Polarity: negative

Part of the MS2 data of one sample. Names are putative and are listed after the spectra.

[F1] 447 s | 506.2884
**other peaks [≤ 15 %]** 224.0330 [C6H11NO6P-]
**main peaks [> 15 %]** 506.2883 [C24H45NO8P- precursor], 281.2486 [C18H33O2-], 152.9959 [C3H6O5P-], 78.9588 [O3P-]
[F2] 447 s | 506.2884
**other peaks [≤ 15 %]** 224.0331 [C6H11NO6P-]
**main peaks [> 15 %]** 506.2886 [C24H45NO8P- precursor], 281.2487 [C18H33O2-], 152.9959 [C3H6O5P-], 78.9589 [O3P-]
[F3] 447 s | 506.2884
**main peaks [> 15 %]** 506.2883 [C24H45NO8P- precursor], 281.2487 [C18H33O2-], 152.9960 [C3H6O5P-], 78.9589 [O3P-]
[F4] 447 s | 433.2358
**main peaks [> 15 %]** 433.2361 [C21H38O7P- precursor], 152.9959 [C3H6O5P-], 78.9590 [O3P-]
[F5] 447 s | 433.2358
**main peaks [> 15 %]** 433.2358 [C21H38O7P- precursor], 152.9956 [C3H6O5P-], 78.9588 [O3P-]
[F6] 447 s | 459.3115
**other peaks [≤ 15 %]** 441.3016 [C28H41O4- loss of H2O], 397.3116 [C27H41O2- loss of CH2O3], 369.3170 [C26H41O- loss of C2H2O4], 367.2632 [C25H35O2- loss of C3H8O3], 343.2635 [C23H35O2-], 341.2851 [C24H37O-], 323.2745 [C24H35-], 315.2697 [C22H35O-]
**main peaks [> 15 %]** 459.3125 [C28H43O5- precursor], 339.2693 [C24H35O-]
[F7] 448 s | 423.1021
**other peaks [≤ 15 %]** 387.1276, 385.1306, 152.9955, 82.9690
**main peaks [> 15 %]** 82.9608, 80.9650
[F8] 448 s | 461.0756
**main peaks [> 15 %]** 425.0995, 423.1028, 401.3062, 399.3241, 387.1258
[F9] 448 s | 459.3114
**other peaks [≤ 15 %]** 441.3015 [C28H41O4- loss of H2O], 423.1029, 421.1062, 397.3118 [C27H41O2- loss of CH2O3], 385.1306, 367.2644 [C25H35O2- loss of C3H8O3], 343.2643 [C23H35O2-], 341.2852 [C24H37O-], 339.2694 [C24H35O-]
**main peaks [> 15 %]** 459.3125 [C28H43O5- precursor]
[F10] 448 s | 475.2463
**other peaks [≤ 15 %]** 443.3161, 195.0062 [C5H8O6P-], 78.9588 [O3P-], 59.0135 [C2H3O2-]
**main peaks [> 15 %]** 475.2464 [C23H40O8P- precursor], 279.2328 [C18H31O2-]
[F11] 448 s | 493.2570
**other peaks [≤ 15 %]** 195.0065 [C5H8O6P-], 152.9959 [C3H6O5P-], 138.9802 [C2H4O5P-], 78.9590 [O3P-]
**main peaks [> 15 %]** 493.2568 [C23H42O9P- precursor], 475.2466 [C23H40O8P- loss of H2O], 279.2330 [C18H31O2-]
[F12] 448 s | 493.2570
**other peaks [≤ 15 %]** 195.0063 [C5H8O6P-], 152.9957 [C3H6O5P-], 138.9800 [C2H4O5P-], 78.9589 [O3P-]
**main peaks [> 15 %]** 493.2563 [C23H42O9P- precursor], 475.2466 [C23H40O8P- loss of H2O], 279.2329 [C18H31O2-]
[F13] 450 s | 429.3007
**other peaks [≤ 15 %]** 385.3122 [C26H41O2- loss of CO2]
**main peaks [> 15 %]** 429.3015 [C27H41O4- precursor], 291.2330 [C19H31O2-], 137.0607 [C8H9O2-]
[F14] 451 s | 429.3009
**other peaks [≤ 15 %]** 385.3130
**main peaks [> 15 %]** 429.3015 [C27H41O4- precursor], 291.2330 [C19H31O2-], 137.0605 [C8H9O2-]
[F15] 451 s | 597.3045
**other peaks [≤ 15 %]** 417.2408 [C21H38O6P-], 315.0488 [C9H16O10P-], 241.0119 [C6H10O8P-], 96.9696 [H2O4P-], 78.9589 [O3P-]
**main peaks [> 15 %]** 597.3051 [C27H50O12P- precursor], 281.2486 [C18H33O2-], 152.9957 [C3H6O5P-]
[F16] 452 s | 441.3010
**other peaks [≤ 15 %]** 397.3124 [C27H41O2- loss of CO2]
**main peaks [> 15 %]** 441.3017 [C28H41O4- precursor], 423.2909 [C28H39O3- loss of H2O], 405.2802 [C28H37O2- loss of 2 H2O]
[F17] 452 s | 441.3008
**other peaks [≤ 15 %]** 397.3129, 384.2304, 298.1575, 283.1339 [C18H19O3-]
**main peaks [> 15 %]** 441.3021 [C28H41O4- precursor], 423.2908 [C28H39O3- loss of H2O], 405.2800 [C28H37O2- loss of 2 H2O]
[F18] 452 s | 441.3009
**other peaks [≤ 15 %]** 405.2803 [C28H37O2- loss of 2 H2O]
**main peaks [> 15 %]** 441.3013 [C28H41O4- precursor], 423.2907 [C28H39O3- loss of H2O], 283.1342 [C18H19O3-]
[F19] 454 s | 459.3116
**other peaks [≤ 15 %]** 397.3112 [C27H41O2- loss of CH2O3], 379.3011 [C27H39O- loss of CH4O4], 323.2745 [C24H35-], 309.2587 [C23H33-], 193.1599 [C13H21O-]
**main peaks [> 15 %]** 459.3125 [C28H43O5- precursor]
[F20] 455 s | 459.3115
**other peaks [≤ 15 %]** 397.3108 [C27H41O2- loss of CH2O3], 309.2591 [C23H33-], 193.1599 [C13H21O-]
**main peaks [> 15 %]** 459.3124 [C28H43O5- precursor], 323.2746 [C24H35-]

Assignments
F1 (506.2884): Ion C24H45NO8P-, likely [M-H]- of C24H46NO8P; structure open.
Ranked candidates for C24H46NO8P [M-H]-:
CCCCCCCCC=CCCCCCCCC(=O)OCC(O)COP(=O)(O)OCCNC=O (in silico): 0.13
CCCCCCCCC=CCCCCCCCC(=O)OCC(C)OP(=O)(O)OCC(N)C(=O)O: 0.06
other: 0.81
F2 (506.2884): Ion C24H45NO8P-, likely [M-H]- of C24H46NO8P; structure open. Likely class: Glycerophospholipids.
Ranked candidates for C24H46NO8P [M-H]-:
CCCCCCCCC=CCCCCCCCC(=O)OCC(O)COP(=O)(O)OCCNC=O (in silico): 0.13
CCCCCCCCC=CCCCCCCCC(=O)OCC(C)OP(=O)(O)OCC(N)C(=O)O: 0.06
other: 0.81
F3 (506.2884): Ion C24H45NO8P-, likely [M-H]- of C24H46NO8P; structure open.
Ranked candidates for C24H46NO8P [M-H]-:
CCCCCCCCC=CCCCCCCCC(=O)OCC(O)COP(=O)(O)OCCNC=O (in silico): 0.13
CCCCCCCCC=CCCCCCCCC(=O)OCC(C)OP(=O)(O)OCC(N)C(=O)O: 0.06
other: 0.81
F4 (433.2358): Ion C21H38O7P-, likely [M-H]- of C21H39O7P; structure open. Likely class: Glycerophospholipids.
F5 (433.2358): Ion C21H38O7P-, likely [M-H]- of C21H39O7P; structure open.
F6 (459.3115): Composition C28H43O5-; not identified further.
F7 (423.1021): Unassigned.
F8 (461.0756): Not annotated.
F9 (459.3114): Composition C28H43O5-; not identified further.
F10 (475.2463): Lipid PA 20:2 (C23H41O8P, [M-H]-); chains and positions are not fixed.
F11 (493.2570): Ion C23H42O9P-, likely [M-H]- of C23H43O9P; structure open.
Ranked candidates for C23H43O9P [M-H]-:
CCCCCC=CCC=CCCCCCCCC(=O)OCC(O)COP(=O)(O)OCC(O)O (in silico): 0.14
CCCCCC=CCC=CCCCCCCCC(=O)OC(C(O)CO)C(O)COP(=O)(O)O (in silico): 0.04
other: 0.82
F12 (493.2570): Ion C23H42O9P-, likely [M-H]- of C23H43O9P; structure open.
Ranked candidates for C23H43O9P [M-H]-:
CCCCCC=CCC=CCCCCCCCC(=O)OCC(O)COP(=O)(O)OCC(O)O (in silico): 0.14
CCCCCC=CCC=CCCCCCCCC(=O)OC(C(O)CO)C(O)COP(=O)(O)O (in silico): 0.04
other: 0.82
F13 (429.3007): Composition C27H41O4-; not identified further.
F14 (429.3009): Composition C27H41O4-; not identified further.
F15 (597.3045): lysophosphatidylinositol; LPI 18:1; C27H51O12P; [M-H]-.
F16 (441.3010): Ion C28H41O4-, likely [M-H]- of C28H42O4; structure open.
F17 (441.3008): Ion C28H41O4-, likely [M-H]- of C28H42O4; structure open.
F18 (441.3009): Ion C28H41O4-, likely [M-H]- of C28H42O4; structure open.
F19 (459.3116): Composition C28H43O5-; not identified further.
F20 (459.3115): Composition C28H43O5-; not identified further.
